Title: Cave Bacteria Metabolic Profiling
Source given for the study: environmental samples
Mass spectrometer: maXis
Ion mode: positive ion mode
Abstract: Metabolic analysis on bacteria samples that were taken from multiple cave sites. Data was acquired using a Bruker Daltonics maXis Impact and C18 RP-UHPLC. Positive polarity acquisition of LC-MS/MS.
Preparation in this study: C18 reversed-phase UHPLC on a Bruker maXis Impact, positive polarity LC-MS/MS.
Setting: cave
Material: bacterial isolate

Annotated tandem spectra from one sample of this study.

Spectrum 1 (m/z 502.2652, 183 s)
M (5-25%): [84.081 [C5H10N+], 110.072 [C5H8N3+], 139.087 [C7H11N2O+], 159.091 [C10H11N2+], 186.127 [C13H16N+], 195.114 [C10H15N2O2+], 215.139 [C10H19N2O3+], 217.118 [C9H17N2O4+], 231.150 [C14H19N2O+], 241.135, 258.159, 304.165, 346.151 [C16H20N5O4+], 360.210, 363.176, 370.195, 388.204, 474.207, 502.264 [precursor]]
S (25-60%): [116.071 [C5H10NO2+], 120.081 [C8H10N+], 222.124 [C11H16N3O2+], 263.139 [C14H19N2O3+], 359.207 [C19H27N4O3+], 369.191 [C20H25N4O3+]]
VS (>60%): [129.103 [C6H13N2O+], 240.134 [C11H18N3O3+], 387.202 [C20H27N4O4+]]
Assignment: Ion C25H36N5O6+, likely [M+H]+ of C25H35N5O6; structure open. Estimated probability 0.97.

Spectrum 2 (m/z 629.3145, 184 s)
W (<5%): [110.072, 132.102 [C6H14NO2+], 156.083, 159.078, 229.154, 230.114, 244.133, 300.157, 417.221]
M (5-25%): [127.087 [C6H11N2O+], 186.124 [C8H16N3O2+], 187.071, 187.107 [C8H15N2O3+], 197.128 [C10H17N2O2+], 217.118, 243.134, 256.129 [C11H18N3O4+], 261.143, 285.126, 302.134, 314.171 [C14H24N3O5+], 318.165, 369.212, 397.210, 416.221]
S (25-60%): [155.082 [C7H11N2O2+], 284.124]
VS (>60%): [415.218]
Assignment: Ion C27H45N6O11+, likely [M+H]+ of C27H44N6O11; structure open. Estimated probability 0.94.

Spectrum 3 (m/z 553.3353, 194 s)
W (<5%): [86.097, 125.072, 184.151, 239.139 [C12H19N2O3+], 264.134, 307.177, 310.148, 327.174, 423.223, 441.253, 536.309]
M (5-25%): [167.082 [C8H11N2O2+], 183.150 [C10H19N2O+], 184.109 [C8H14N3O2+], 195.077 [C9H11N2O3+], 211.145 [C11H19N2O2+], 213.107, 230.158, 267.134, 308.162 [C15H22N3O4+], 309.146 [C15H21N2O5+], 325.188 [C15H25N4O4+], 326.174 [C15H24N3O5+], 343.197, 440.250]
S (25-60%): [212.104 [C9H14N3O3+], 553.335 [precursor]]
VS (>60%): [229.156 [C11H21N2O3+]]
Assignment: Ion C26H45N6O7+, likely [M+H]+ of C26H44N6O7; structure open. Estimated probability 1.00.

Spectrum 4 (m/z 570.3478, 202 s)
W (<5%): [120.080, 129.101 [C6H13N2O+], 170.136, 211.144, 216.141, 230.114, 241.080, 245.132, 293.125, 342.199]
M (5-25%): [86.097 [C5H12N+], 116.070 [C5H10NO2+], 183.149 [C10H19N2O+], 185.164 [C10H21N2O+], 197.129 [C10H17N2O2+], 213.159 [C11H21N2O2+], 217.134 [C13H17N2O+], 229.153 [C11H21N2O3+], 244.136, 328.221, 338.134, 357.221, 427.290 [C21H39N4O5+], 455.284 [C22H39N4O6+]]
S (25-60%): [169.133 [C9H17N2O+], 215.138 [C10H19N2O3+], 356.217]
VS (>60%): [243.134 [C11H19N2O4+]]
Assignment: Ion C27H48N5O8+, likely [M+H]+ of C27H47N5O8; structure open. Estimated probability 0.97.

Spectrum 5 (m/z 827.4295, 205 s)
W (<5%): [126.056 [C6H8NO2+], 148.060 [C5H10NO4+], 195.113 [C10H15N2O2+], 229.154, 306.145, 326.207, 343.184, 355.160, 358.212, 375.237, 440.250, 456.270, 473.296, 487.274, 585.328, 730.378 [C35H52N7O10+ loss of C5H7NO]]
M (5-25%): [120.081 [C8H10N+], 217.133 [C13H17N2O+], 245.123, 342.181, 427.270, 455.266, 472.292, 486.270, 555.330, 584.327]
S (25-60%): [583.325]
VS (>60%): [827.432 [precursor]]
Assignment: Ion C40H59N8O11+, likely [M+H]+ of C40H58N8O11; structure open. Likely class: Polypeptides. Estimated probability 0.94.

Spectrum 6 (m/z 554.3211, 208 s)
W (<5%): [126.056, 155.119, 167.118, 183.113, 183.150, 229.119, 328.213]
M (5-25%): [195.113 [C10H15N2O2+], 200.140 [C9H18N3O2+], 201.124 [C9H17N2O3+], 230.158, 327.211]
VS (>60%): [229.155 [C11H21N2O3+], 326.208]
Assignment: Ion C26H44N5O8+, likely [M+H]+ of C26H43N5O8; structure open. Likely class: Polypeptides. Estimated probability 0.92.
Structure candidates for C26H43N5O8 [M+H]+, most likely first: CCC(C)C(NC(=O)C1CCCN1C(=O)C1CCCN1C(=O)C(NC(=O)C(N)CC(=O)O)C(C)CC)C(=O)O (in silico), p=8% | CCC(C)C(NC(=O)C(N)CC(=O)O)C(=O)N1CCCC1C(=O)N1CCCC1C(=O)NC(CC(C)C)C(=O)O (in silico), p=3% | something else, p=89%

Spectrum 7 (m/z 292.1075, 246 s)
M (5-25%): [104.049 [C7H6N+], 118.065 [C8H8N+], 120.044 [C7H6NO+], 128.050 [C9H6N+], 132.079 [C9H10N+], 133.049, 144.045 [C9H6NO+], 145.075 [C9H9N2+], 146.060 [C9H8NO+], 147.055 [C8H7N2O+], 162.068, 171.055 [C10H7N2O+], 178.085, 199.051 [C11H7N2O2+ loss of C6H7N], 204.068, 234.076, 248.088, 257.094, 260.055, 265.117, 275.100]
S (25-60%): [132.045 [C8H6NO+], 264.114 [C16H14N3O+ loss of CO], 292.107 [precursor]]
VS (>60%): [160.063, 161.070 [C9H9N2O+], 247.086 [C16H11N2O+ loss of CH3NO], 274.097 [C17H12N3O+ loss of H2O]]
Assignment: Ion C17H14N3O2+, likely [M+H]+ of C17H13N3O2; structure open. Estimated probability 0.98.

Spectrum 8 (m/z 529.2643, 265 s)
W (<5%): [380.159]
M (5-25%): [130.066 [C9H8N+], 228.121, 229.154 [C11H21N2O3+], 256.115, 284.109]
S (25-60%): [283.107 [C16H15N2O3+]]
VS (>60%): [227.118 [C14H15N2O+], 255.113 [C15H15N2O2+]]
Assignment: Composition C27H37N4O7+; not identified further. This ion alone may not settle the call. Estimated probability 0.93.

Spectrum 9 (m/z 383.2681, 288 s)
W (<5%): [120.053]
M (5-25%): [193.142]
S (25-60%): [119.050 [C8H7O+]]
VS (>60%): [192.139 [C12H18NO+]]
Assignment: Composition C24H35N2O2+; not identified further. Estimated probability 1.00.

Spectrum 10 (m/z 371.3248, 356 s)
M (5-25%): [95.085 [C7H11+], 102.090 [C5H12NO+], 109.107, 112.075 [C6H10NO+], 126.019, 131.080 [C5H11N2O2+], 139.139, 148.119, 166.166, 207.204, 232.138, 242.249 [C15H32NO+], 246.135, 253.078, 255.169, 257.014, 268.260, 310.001, 313.658, 325.146, 325.189, 355.953, 369.303]
S (25-60%): [147.113 [C6H15N2O2+], 371.326 [precursor]]
VS (>60%): [84.081 [C5H10N+], 129.104 [C6H13N2O+], 130.085 [C6H12NO2+]]
Assignment: Composition C21H43N2O3+; not identified further. Estimated probability 0.93.

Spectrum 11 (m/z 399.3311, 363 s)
W (<5%): [123.116 [C9H15+], 126.966, 133.061 [C4H9N2O3+], 141.066 [C6H9N2O2+], 167.065, 294.287, 336.301 [C20H38N3O+ loss of CH5NO2], 339.296]
M (5-25%): [109.102 [C8H13+], 112.087 [C5H10N3+], 115.085, 115.962, 117.074, 130.099, 157.107 [C6H13N4O+], 159.093, 165.088, 176.120, 181.120, 296.294 [C19H38NO+], 341.288, 383.313]
S (25-60%): [116.071 [C5H10NO2+], 158.091 [C6H12N3O2+], 175.119 [C6H15N4O2+], 340.283 [C20H38NO3+ loss of CH5N3], 382.306 [C21H40N3O3+ loss of NH3]]
VS (>60%): [399.332 [precursor]]
Assignment: Ion C21H43N4O3+, likely [M+H]+ of C21H42N4O3; structure open. Estimated probability 0.95.

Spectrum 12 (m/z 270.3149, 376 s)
W (<5%): [71.898, 92.052, 95.069, 105.997, 108.051, 113.094, 124.119, 128.046, 137.090, 151.148, 155.083, 157.176, 159.197, 164.108, 165.054, 167.061, 172.038, 184.201, 185.070, 185.969, 198.070, 209.128, 224.098, 265.130]
M (5-25%): [156.174 [C10H22N+], 186.221 [C12H28N+ loss of C6H12]]
S (25-60%): [158.190 [C10H24N+]]
VS (>60%): [270.315 [precursor]]
Assignment: Composition C18H40N+; not identified further. Likely class: Organonitrogen compounds. Estimated probability 0.93.

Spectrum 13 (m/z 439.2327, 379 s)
W (<5%): [94.068, 164.946, 166.169, 192.137, 196.060 [C9H10NO4+], 197.134, 214.070, 236.128, 265.150, 278.129, 280.202, 282.156, 308.139, 309.149, 345.709, 437.192, 439.232 [precursor]]
M (5-25%): [167.059 [C11H7N2+], 185.071 [C11H9N2O+], 195.056 [C12H7N2O+], 212.082 [C12H10N3O+], 213.066 [C12H9N2O2+], 262.133 [C17H16N3+], 281.147]
VS (>60%): [280.144 [C17H18N3O+]]
Assignment: Ion C24H31N4O4+, likely [M+H]+ of C24H30N4O4; structure open. Likely class: Carboxylic acids and derivatives. Estimated probability 0.96.

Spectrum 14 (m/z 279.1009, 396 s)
M (5-25%): [94.068, 105.034 [C7H5O+], 106.037, 107.090, 117.073, 149.024 [C8H5O3+], 149.807, 150.095, 152.063, 152.106, 166.076, 168.089, 176.060, 185.046, 194.072, 196.083, 205.071, 224.079, 233.056, 235.076 [C16H11O2+ loss of C2H4O]]
S (25-60%): [165.069 [C13H9+], 178.077, 179.086 [C14H11+], 223.074 [C15H11O2+ loss of C3H4O], 224.128]
VS (>60%): [167.085 [C13H11+], 177.069 [C14H9+], 195.080 [C14H11O+ loss of C4H4O2]]
Assignment: Composition C18H15O3+; not identified further. Estimated probability 1.00.
Structure candidates for C18H14O3 [M+H]+, most likely first: 2-ethoxy-3-phenylnaphthalene-1,4-dione, CCOC1=C(c2ccccc2)C(=O)c2ccccc2C1=O, p=29% | something else, p=71%

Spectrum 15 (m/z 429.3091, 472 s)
W (<5%): [94.941, 116.071, 133.070, 133.982, 169.078 [C11H9N2+], 170.062, 172.070, 182.894, 189.017, 206.958, 257.145, 306.055, 357.193, 369.167, 378.150, 427.297]
M (5-25%): [118.068, 130.064 [C9H8N+], 132.081 [C9H10N+], 159.091 [C10H11N2+], 189.073, 190.085 [C11H12NO2+], 205.100 [C16H13+], 325.329, 383.301, 429.309 [precursor]]
S (25-60%): [146.060 [C9H8NO+]]
VS (>60%): [188.070 [C11H10NO2+]]
Assignment: Ion C26H41N2O3+, likely [M+H]+ of C26H40N2O3; structure open. Likely class: Carboxylic acids and derivatives. Estimated probability 0.94.
Structure candidates for C26H40N2O3 [M+H]+, most likely first: 3-(1H-indol-3-yl)-2-(pentadecanoylamino)propanoic acid, CCCCCCCCCCCCCCC(=O)NC(Cc1c[nH]c2ccccc12)C(=O)O (in silico), p=12% | something else, p=88%

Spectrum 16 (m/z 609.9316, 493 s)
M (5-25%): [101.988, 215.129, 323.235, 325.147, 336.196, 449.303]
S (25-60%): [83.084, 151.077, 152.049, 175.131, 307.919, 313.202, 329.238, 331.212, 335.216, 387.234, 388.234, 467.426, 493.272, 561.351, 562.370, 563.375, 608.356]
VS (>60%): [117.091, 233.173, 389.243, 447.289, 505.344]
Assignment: No confident match or formula.

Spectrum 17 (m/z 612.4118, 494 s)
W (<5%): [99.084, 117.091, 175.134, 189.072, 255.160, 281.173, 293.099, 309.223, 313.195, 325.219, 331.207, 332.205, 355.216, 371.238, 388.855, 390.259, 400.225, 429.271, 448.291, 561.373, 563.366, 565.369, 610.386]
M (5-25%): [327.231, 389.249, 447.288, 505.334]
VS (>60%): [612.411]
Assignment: No confident match or formula.

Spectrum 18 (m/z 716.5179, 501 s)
M (5-25%): [95.086 [C7H11+], 98.103, 109.101 [C8H13+], 121.100 [C9H13+], 123.119, 135.068, 135.121, 137.132 [C10H17+], 149.133 [C11H17+], 151.148 [C11H19+], 184.895, 191.178 [C14H23+], 238.225, 239.239 [C16H31O+], 247.240 [C18H31+], 257.174 [C14H25O4+], 265.255 [C18H33O+], 280.261 [C18H34NO+], 282.267, 311.254, 339.288 [C21H39O3+], 351.146, 351.249, 437.259, 578.523]
S (25-60%): [576.504]
VS (>60%): [575.500 [C37H67O4+], 577.517]
Assignment: Lipid: PE 34:2 (C39H74NO8P, [M+H]+).

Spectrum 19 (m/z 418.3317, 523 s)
W (<5%): [103.053 [C8H7+], 104.060, 107.050 [C7H7O+], 109.100 [C8H13+], 131.051 [C9H7O+]]
M (5-25%): [121.083, 149.059 [C9H9O2+], 167.089]
S (25-60%): [166.086 [C9H12NO2+]]
VS (>60%): [120.081 [C8H10N+]]
Assignment: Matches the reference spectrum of Phe-C17:0. Formula C26H43NO3, ion [M+H]+, structure CCCCCCCCCCCCCCCCC(=O)NC(Cc1ccccc1)C(=O)O. Branching and double-bond position are not determined by this spectrum.

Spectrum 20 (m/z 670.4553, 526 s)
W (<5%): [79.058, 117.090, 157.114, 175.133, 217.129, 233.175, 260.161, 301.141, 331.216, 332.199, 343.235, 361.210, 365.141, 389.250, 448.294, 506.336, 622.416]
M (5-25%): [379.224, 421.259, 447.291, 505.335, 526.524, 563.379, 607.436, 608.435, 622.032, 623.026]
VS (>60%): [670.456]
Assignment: Not annotated.

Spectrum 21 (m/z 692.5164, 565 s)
W (<5%): [81.070 [C6H9+], 98.108, 124.021, 282.281 [C18H36NO+], 293.167, 299.260, 364.211, 373.302, 413.260, 523.466, 541.430, 689.519]
M (5-25%): [85.105, 95.086 [C7H11+], 109.100 [C8H13+], 111.115, 121.100 [C9H13+], 123.114, 239.236 [C16H31O+], 313.270, 314.266 [C18H36NO3+], 351.251 [C21H35O4+], 550.486, 553.506, 554.525]
S (25-60%): [549.482, 552.502]
VS (>60%): [551.498]
Assignment: Ion C37H75NO8P+, likely [M+H]+ of C37H74NO8P; structure open. Likely class: Glycerophospholipids. Estimated probability 0.94.

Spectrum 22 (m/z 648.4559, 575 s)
W (<5%): [146.108, 262.139, 270.241 [C16H32NO2+], 321.233, 587.385]
M (5-25%): [95.085 [C7H11+], 97.101 [C7H13+], 109.102 [C8H13+], 121.099, 135.115 [C10H15+], 197.188 [C13H25O+], 237.217, 240.235 [C15H30NO+], 260.121, 263.129 [C15H19O4+], 272.231, 281.137 [C15H21O5+], 288.120, 311.252, 492.335, 509.442, 538.334, 539.332, 645.582]
S (25-60%): [508.440, 646.490]
VS (>60%): [507.439 [C32H59O4+], 645.486]
Assignment: PE 29:1, C34H66NO8P, [M+H]+; phosphatidylethanolamine by its class-specific fragments.

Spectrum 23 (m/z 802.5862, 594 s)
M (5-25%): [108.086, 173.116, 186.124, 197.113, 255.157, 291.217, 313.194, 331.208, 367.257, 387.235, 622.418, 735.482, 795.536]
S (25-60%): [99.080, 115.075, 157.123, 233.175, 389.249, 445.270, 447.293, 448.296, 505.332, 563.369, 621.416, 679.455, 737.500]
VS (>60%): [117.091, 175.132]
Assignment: Unassigned.

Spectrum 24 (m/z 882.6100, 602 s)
M (5-25%): [95.084, 97.029 [C5H5O2+], 97.100 [C7H13+], 99.042, 109.029 [C6H5O2+], 109.102 [C8H13+], 111.116 [C8H15+], 123.116 [C9H15+], 137.133 [C10H17+], 175.134 [C9H19O3+], 207.207, 243.236, 244.234, 300.256 [C17H34NO3+], 317.269 [C18H37O4+], 355.242 [C27H31+], 356.241, 370.266, 374.261, 523.470 [C33H63O4+]]
S (25-60%): [127.039 [C6H7O3+], 145.048 [C6H9O4+], 225.221 [C15H29O+], 299.256 [C18H35O3+], 373.255, 388.276]
VS (>60%): [369.261, 387.272]
Assignment: Lipid: DGDG 15:0_15:0 (C45H84O15, [M+NH4]+).

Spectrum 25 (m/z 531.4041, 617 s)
W (<5%): [84.922, 97.103 [C7H13+], 97.122, 101.038, 109.107, 111.118 [C8H15+], 123.119, 151.148, 159.031, 167.182, 169.190, 189.123, 237.155, 242.979, 346.210, 475.033]
M (5-25%): [85.100 [C6H13+], 95.088, 101.014, 105.996, 113.132 [C8H17+], 123.011 [C3H7O3S+], 159.009, 177.023 [C6H9O4S+], 273.188, 291.194 [C18H27O3+], 345.210 [C18H33O4S+]]
VS (>60%): [105.001 [C3H5O2S+]]
Assignment: Level 3: C30H58O5S | [M+H]+ | CCCCCCCCCCCCOC(=O)CCSCCC(=O)OCCCCCCC(O)CCCCC or isomer Chain isomers are possible. (Carboxylic acids and derivatives)
